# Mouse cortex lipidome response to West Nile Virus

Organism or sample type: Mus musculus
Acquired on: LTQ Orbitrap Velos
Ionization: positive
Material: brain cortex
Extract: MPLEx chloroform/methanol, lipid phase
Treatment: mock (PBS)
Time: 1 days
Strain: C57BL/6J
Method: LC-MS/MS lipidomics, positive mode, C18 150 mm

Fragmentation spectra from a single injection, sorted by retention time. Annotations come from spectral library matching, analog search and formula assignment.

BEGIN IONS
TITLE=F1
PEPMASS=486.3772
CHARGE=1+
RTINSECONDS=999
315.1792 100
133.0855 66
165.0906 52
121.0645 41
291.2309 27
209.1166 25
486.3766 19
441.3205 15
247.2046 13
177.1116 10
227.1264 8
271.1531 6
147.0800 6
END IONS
Ion C27H52NO6+, likely [M+NH4]+ of C27H48O6; structure open.
Assigned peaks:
121.0645 = C8H9O+
147.0800 = C10H11O+
165.0906 = C10H13O2+
209.1166 = C12H17O3+
227.1264 = C12H19O4+
247.2046 = C17H27O+
271.1531 = C14H23O5+
315.1792 = C16H27O6+ (C11H25N lost)
441.3205 = C25H45O6+ (C2H7N lost)
486.3766 = precursor

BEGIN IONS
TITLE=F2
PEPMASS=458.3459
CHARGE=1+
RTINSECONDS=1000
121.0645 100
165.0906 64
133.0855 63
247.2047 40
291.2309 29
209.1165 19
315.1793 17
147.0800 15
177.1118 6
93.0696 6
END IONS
Ion C25H48NO6+, likely [M+NH4]+ of C25H44O6; structure open. Class: Benzene and substituted derivatives.
Possible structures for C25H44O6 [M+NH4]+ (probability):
CCCCCCC(C)(C)c1ccc(OCCOCCOCCOCCOCCO)cc1: 0.43
CCCCCCCCCc1ccc(OCCOCCOCCOCCOCCO)cc1: 0.11
CCCCCC(C)(CC)c1ccc(OCCOCCOCCOCCOCCO)cc1: 0.04
CCC(C)CCC(CC)c1ccc(OCCOCCOCCOCCOCCO)cc1: 0.04
other: 0.38
Assigned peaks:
93.0696 = C7H9+
121.0645 = C8H9O+
147.0800 = C10H11O+
165.0906 = C10H13O2+
209.1165 = C12H17O3+
247.2047 = C17H27O+
315.1793 = C16H27O6+ (C9H21N lost)

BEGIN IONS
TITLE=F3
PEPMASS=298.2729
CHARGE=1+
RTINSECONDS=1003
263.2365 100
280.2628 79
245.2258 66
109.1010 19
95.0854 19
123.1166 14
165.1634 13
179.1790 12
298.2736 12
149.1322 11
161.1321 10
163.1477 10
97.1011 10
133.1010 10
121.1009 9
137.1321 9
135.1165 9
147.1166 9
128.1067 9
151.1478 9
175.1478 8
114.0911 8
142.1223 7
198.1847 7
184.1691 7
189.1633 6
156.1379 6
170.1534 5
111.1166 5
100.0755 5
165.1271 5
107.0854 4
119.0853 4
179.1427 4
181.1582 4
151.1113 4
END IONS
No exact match. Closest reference: FA 18:2 ([M+H]+ 281.2475), shifted by +17.0265 (+H3N). (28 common, 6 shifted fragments) That gives C18H36NO2+. The scaffold is a hypothesis.
Assigned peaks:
95.0854 = C7H11+
97.1011 = C7H13+
107.0854 = C8H11+ (C10H25NO2 lost)
109.1010 = C8H13+ (C10H23NO2 lost)
111.1166 = C8H15+ (C10H21NO2 lost)
119.0853 = C9H11+ (C9H25NO2 lost)
121.1009 = C9H13+ (C9H23NO2 lost)
123.1166 = C9H15+ (C9H21NO2 lost)
128.1067 = C7H14NO+ (C11H22O lost)
133.1010 = C10H13+ (C8H23NO2 lost)
135.1165 = C10H15+ (C8H21NO2 lost)
137.1321 = C10H17+ (C8H19NO2 lost)
142.1223 = C8H16NO+ (C10H20O lost)
147.1166 = C11H15+ (C7H21NO2 lost)
149.1322 = C11H17+ (C7H19NO2 lost)
151.1113 = C10H15O+ (C8H21NO lost)
151.1478 = C11H19+ (C7H17NO2 lost)
156.1379 = C9H18NO+ (C9H18O lost)
161.1321 = C12H17+ (C6H19NO2 lost)
163.1477 = C12H19+ (C6H17NO2 lost)
165.1634 = C12H21+ (C6H15NO2 lost)
170.1534 = C10H20NO+ (C8H16O lost)
179.1790 = C13H23+ (C5H13NO2 lost)
181.1582 = C12H21O+ (C6H15NO lost)
184.1691 = C11H22NO+ (C7H14O lost)
198.1847 = C12H24NO+ (C6H12O lost)
245.2258 = C18H29+ (2 H2O + NH3 lost)
263.2365 = C18H31O+ (H2O + NH3 lost)
280.2628 = C18H34NO+ (H2O lost)
298.2736 = precursor

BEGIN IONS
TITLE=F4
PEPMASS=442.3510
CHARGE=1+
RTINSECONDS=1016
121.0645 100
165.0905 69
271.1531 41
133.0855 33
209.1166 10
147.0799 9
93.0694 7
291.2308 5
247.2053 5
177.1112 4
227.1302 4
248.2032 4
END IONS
Composition C25H48NO5+; not identified further.
Assigned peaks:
93.0694 = C7H9+
121.0645 = C8H9O+
147.0799 = C10H11O+
165.0905 = C10H13O2+
209.1166 = C12H17O3+
271.1531 = C14H23O5+ (C11H25N lost)

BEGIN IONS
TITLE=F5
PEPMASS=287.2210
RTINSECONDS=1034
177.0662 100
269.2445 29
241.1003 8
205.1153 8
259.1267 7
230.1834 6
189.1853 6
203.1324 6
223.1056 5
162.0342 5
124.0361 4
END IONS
Not annotated.

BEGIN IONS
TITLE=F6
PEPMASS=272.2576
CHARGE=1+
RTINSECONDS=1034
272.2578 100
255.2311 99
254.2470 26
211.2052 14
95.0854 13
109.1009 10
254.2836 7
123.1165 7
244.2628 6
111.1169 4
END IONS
[M+H]+ of C16H33NO2. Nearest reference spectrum Myristoyl Ethanolamide, CCCCCCCCCCCCCC(=O)NCCO; the fit is partial, so an isomer is as likely. The spectrum does not place double bonds or branches.
Assigned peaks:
95.0854 = C7H11+ (C9H23NO2 lost)
109.1009 = C8H13+ (C8H21NO2 lost)
111.1169 = C8H15+ (C8H19NO2 lost)
123.1165 = C9H15+ (C7H19NO2 lost)
211.2052 = C14H27O+ (C2H7NO lost)
254.2470 = C16H32NO+ (H2O lost)
255.2311 = C16H31O2+ (NH3 lost)
272.2578 = precursor

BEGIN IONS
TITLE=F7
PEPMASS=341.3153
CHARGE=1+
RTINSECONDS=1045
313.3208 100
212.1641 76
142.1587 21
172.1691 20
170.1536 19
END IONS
Ion C20H41N2O2+, likely [M+H]+ of C20H40N2O2; structure open.
Assigned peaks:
142.1587 = C9H20N+ (C11H21NO2 lost)
170.1536 = C10H20NO+ (C10H21NO lost)
172.1691 = C10H22NO+ (C10H19NO lost)
212.1641 = C12H22NO2+ (C8H19N lost)
313.3208 = C19H41N2O+ (CO lost)

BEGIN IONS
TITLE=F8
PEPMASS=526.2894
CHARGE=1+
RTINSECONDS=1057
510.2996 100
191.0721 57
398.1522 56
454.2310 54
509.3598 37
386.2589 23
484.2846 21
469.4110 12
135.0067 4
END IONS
Unassigned.

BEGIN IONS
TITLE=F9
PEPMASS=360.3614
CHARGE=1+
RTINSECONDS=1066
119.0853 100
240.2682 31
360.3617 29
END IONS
Composition C25H46N+; not identified further. Class: Benzene and substituted derivatives.
Assigned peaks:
119.0853 = C9H11+
240.2682 = C16H34N+ (C9H12 lost)
360.3617 = precursor

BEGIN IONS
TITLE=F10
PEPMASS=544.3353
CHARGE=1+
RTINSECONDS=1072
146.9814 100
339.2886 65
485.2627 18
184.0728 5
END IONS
Ion C26H52NNaO7P+, likely [M+Na]+ of C26H52NO7P; structure open.
Assigned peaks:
146.9814 = C2H5NaO4P+
339.2886 = C21H39O3+
485.2627 = C23H43NaO7P+ (C3H9N lost)

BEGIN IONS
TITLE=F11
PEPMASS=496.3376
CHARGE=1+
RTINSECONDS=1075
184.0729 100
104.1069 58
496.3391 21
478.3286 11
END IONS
lysophosphatidylcholine; LPC 16:0; C24H50NO7P; [M+H]+.
Assigned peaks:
104.1069 = C5H14NO+
184.0729 = C5H15NO4P+
478.3286 = C24H49NO6P+ (H2O lost)
496.3391 = precursor

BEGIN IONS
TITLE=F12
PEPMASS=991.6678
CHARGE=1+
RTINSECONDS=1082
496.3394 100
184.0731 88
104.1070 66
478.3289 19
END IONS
Composition C48H101N2O14P2+; not identified further.
Assigned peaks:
104.1070 = C5H14NO+
184.0731 = C5H15NO4P+

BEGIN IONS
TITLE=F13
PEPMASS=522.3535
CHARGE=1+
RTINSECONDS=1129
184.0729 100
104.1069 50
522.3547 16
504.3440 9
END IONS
Lipid: LPC 18:1 (C26H52NO7P, [M+H]+). The chain is known only by its carbons and double bonds.
Assigned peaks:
104.1069 = C5H14NO+
184.0729 = C5H15NO4P+
504.3440 = C26H51NO6P+ (H2O lost)
522.3547 = precursor

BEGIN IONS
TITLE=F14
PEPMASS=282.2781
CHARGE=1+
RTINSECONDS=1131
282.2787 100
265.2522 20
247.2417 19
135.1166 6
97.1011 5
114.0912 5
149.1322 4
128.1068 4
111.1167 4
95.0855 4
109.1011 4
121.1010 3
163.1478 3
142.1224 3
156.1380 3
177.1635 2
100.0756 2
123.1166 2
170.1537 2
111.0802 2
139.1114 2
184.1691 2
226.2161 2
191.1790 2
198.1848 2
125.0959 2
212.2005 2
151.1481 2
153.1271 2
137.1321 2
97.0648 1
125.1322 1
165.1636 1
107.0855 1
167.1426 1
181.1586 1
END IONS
Composition C18H36NO+; not identified further.
Assigned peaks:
95.0855 = C7H11+ (C11H25NO lost)
97.0648 = C6H9O+ (C12H27N lost)
97.1011 = C7H13+ (C11H23NO lost)
100.0756 = C5H10NO+ (C13H26 lost)
107.0855 = C8H11+ (C10H25NO lost)
109.1011 = C8H13+ (C10H23NO lost)
111.0802 = C7H11O+ (C11H25N lost)
111.1167 = C8H15+ (C10H21NO lost)
114.0912 = C6H12NO+ (C12H24 lost)
121.1010 = C9H13+ (C9H23NO lost)
123.1166 = C9H15+ (C9H21NO lost)
125.0959 = C8H13O+ (C10H23N lost)
125.1322 = C9H17+ (C9H19NO lost)
128.1068 = C7H14NO+ (C11H22 lost)
135.1166 = C10H15+ (C8H21NO lost)
137.1321 = C10H17+ (C8H19NO lost)
139.1114 = C9H15O+ (C9H21N lost)
142.1224 = C8H16NO+ (C10H20 lost)
149.1322 = C11H17+ (C7H19NO lost)
151.1481 = C11H19+ (C7H17NO lost)
153.1271 = C10H17O+ (C8H19N lost)
156.1380 = C9H18NO+ (C9H18 lost)
165.1636 = C12H21+ (C6H15NO lost)
167.1426 = C11H19O+ (C7H17N lost)
170.1537 = C10H20NO+ (C8H16 lost)
181.1586 = C12H21O+ (C6H15N lost)
184.1691 = C11H22NO+ (C7H14 lost)
198.1848 = C12H24NO+ (C6H12 lost)
212.2005 = C13H26NO+ (C5H10 lost)
226.2161 = C14H28NO+ (C4H8 lost)
247.2417 = C18H31+ (H2O + NH3 lost)
265.2522 = C18H33O+ (NH3 lost)
282.2787 = precursor

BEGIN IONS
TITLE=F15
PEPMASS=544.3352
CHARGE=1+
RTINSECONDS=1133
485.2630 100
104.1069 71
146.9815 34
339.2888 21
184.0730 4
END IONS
Ion C26H52NNaO7P+, likely [M+Na]+ of C26H52NO7P; structure open. Class: Glycerophospholipids.
Assigned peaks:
104.1069 = C5H14NO+
146.9815 = C2H5NaO4P+
339.2888 = C21H39O3+
485.2630 = C23H43NaO7P+ (C3H9N lost)

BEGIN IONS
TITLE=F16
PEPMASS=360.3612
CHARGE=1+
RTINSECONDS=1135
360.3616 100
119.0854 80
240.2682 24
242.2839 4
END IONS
Ion C25H46N+, likely [M]+ of C25H46N; structure open.
Possible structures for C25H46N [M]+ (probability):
(4-ethylphenyl)methyl-dimethyl-tetradecylazanium, CCCCCCCCCCCCCC[N+](C)(C)Cc1ccc(CC)cc1: 0.60
other: 0.40
Assigned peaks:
119.0854 = C9H11+
240.2682 = C16H34N+ (C9H12 lost)
242.2839 = C16H36N+ (C9H10 lost)
360.3616 = precursor

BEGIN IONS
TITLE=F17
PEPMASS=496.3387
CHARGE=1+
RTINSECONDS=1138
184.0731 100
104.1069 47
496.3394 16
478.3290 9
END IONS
Level 3: LPC 16:0 | C24H50NO7P | [M+H]+.
Assigned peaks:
104.1069 = C5H14NO+
184.0731 = C5H15NO4P+
478.3290 = C24H49NO6P+ (H2O lost)
496.3394 = precursor

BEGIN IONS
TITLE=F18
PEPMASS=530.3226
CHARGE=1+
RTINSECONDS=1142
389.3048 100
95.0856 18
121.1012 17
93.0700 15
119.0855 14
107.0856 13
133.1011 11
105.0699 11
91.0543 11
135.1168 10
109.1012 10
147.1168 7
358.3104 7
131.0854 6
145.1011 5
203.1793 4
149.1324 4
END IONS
Level 3: LPE 22:4 | C27H48NO7P | [M+H]+.
Assigned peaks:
91.0543 = C7H7+
93.0700 = C7H9+
95.0856 = C7H11+
105.0699 = C8H9+
107.0856 = C8H11+
109.1012 = C8H13+
119.0855 = C9H11+
121.1012 = C9H13+
131.0854 = C10H11+
133.1011 = C10H13+
135.1168 = C10H15+
145.1011 = C11H13+
147.1168 = C11H15+
149.1324 = C11H17+
203.1793 = C15H23+
358.3104 = C24H40NO+ (C3H9O6P lost)
389.3048 = C25H41O3+ (C2H8NO4P lost)
